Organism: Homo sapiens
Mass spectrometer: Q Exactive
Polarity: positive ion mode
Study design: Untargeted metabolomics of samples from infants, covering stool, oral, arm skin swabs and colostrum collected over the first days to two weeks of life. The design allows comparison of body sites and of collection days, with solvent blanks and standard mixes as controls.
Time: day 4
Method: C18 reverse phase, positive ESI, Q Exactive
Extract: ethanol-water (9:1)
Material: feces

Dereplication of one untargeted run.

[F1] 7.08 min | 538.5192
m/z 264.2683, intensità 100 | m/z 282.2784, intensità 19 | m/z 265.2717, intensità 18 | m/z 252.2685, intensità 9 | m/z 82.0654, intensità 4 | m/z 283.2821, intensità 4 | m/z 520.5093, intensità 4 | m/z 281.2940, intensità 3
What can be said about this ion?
Level 3: Cer 18:1;O2/16:0 | C34H67NO3 | [M+H]+.
Peak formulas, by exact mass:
m/z 82.0654 C5H8N+
m/z 252.2685 C17H34N+
m/z 264.2683 C18H34N+
m/z 282.2784 C18H36NO+

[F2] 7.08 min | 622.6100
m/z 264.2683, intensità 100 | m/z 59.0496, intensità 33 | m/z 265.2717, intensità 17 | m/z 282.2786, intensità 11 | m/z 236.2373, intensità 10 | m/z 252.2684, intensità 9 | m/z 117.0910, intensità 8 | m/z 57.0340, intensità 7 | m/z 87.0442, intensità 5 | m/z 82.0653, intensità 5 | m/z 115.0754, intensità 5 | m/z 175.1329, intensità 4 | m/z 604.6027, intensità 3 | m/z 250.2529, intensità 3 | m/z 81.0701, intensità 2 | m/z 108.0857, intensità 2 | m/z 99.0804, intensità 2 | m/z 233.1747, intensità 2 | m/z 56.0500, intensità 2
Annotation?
Lipid: Cer 18:1;O2/22:0 (C40H79NO3, [M+H]+).
Peak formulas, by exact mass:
m/z 57.0340 C3H5O+
m/z 59.0496 C3H7O+
m/z 82.0653 C5H8N+
m/z 87.0442 C4H7O2+
m/z 115.0754 C6H11O2+
m/z 117.0910 C6H13O2+
m/z 175.1329 C9H19O3+
m/z 236.2373 C16H30N+
m/z 252.2684 C17H34N+
m/z 264.2683 C18H34N+
m/z 282.2786 C18H36NO+

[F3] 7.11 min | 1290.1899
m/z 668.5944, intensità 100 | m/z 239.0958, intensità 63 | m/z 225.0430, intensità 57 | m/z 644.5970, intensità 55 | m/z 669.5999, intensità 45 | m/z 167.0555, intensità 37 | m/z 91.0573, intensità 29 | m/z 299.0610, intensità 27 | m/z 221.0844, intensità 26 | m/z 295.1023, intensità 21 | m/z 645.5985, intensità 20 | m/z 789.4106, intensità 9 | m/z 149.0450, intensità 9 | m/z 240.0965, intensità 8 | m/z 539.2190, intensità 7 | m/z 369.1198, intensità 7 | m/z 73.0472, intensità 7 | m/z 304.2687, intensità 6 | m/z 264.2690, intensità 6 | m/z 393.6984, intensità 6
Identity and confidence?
No annotation.

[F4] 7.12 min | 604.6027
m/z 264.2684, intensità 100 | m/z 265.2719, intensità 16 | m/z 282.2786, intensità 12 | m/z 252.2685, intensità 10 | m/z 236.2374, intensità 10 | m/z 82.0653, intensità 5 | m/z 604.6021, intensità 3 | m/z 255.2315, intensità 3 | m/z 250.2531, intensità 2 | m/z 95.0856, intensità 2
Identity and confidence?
Cer 18:1;O2/22:0, C40H79NO3, [M+H-H2O]+; ceramide by its class-specific fragments. Double-bond positions are not determined.
Peak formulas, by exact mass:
m/z 82.0653 C5H8N+
m/z 236.2374 C16H30N+
m/z 252.2685 C17H34N+
m/z 264.2684 C18H34N+
m/z 282.2786 C18H36NO+
m/z 604.6021 precursor

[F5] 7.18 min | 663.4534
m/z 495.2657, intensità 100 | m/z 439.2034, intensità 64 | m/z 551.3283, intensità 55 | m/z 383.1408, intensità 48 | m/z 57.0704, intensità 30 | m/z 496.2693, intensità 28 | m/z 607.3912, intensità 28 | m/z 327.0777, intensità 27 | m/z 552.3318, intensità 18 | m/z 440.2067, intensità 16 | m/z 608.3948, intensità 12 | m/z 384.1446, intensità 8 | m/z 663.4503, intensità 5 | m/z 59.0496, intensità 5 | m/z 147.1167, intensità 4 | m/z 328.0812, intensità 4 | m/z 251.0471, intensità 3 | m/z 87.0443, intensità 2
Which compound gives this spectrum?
Level 2: Tris(2,4-di-tert-butylphenyl)phosphate | C42H63O4P | [M+H]+ | CC(C)(C)c1ccc(OP(=O)(Oc2ccc(C(C)(C)C)cc2C(C)(C)C)Oc2ccc(C(C)(C)C)cc2C(C)(C)C)c(C(C)(C)C)c1 Isomers are not excluded.
Peak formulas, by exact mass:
m/z 327.0777 C18H16O4P+
m/z 383.1408 C22H24O4P+
m/z 439.2034 C26H32O4P+
m/z 495.2657 C30H40O4P+
m/z 551.3283 C34H48O4P+
m/z 607.3912 C38H56O4P+
m/z 663.4503 precursor
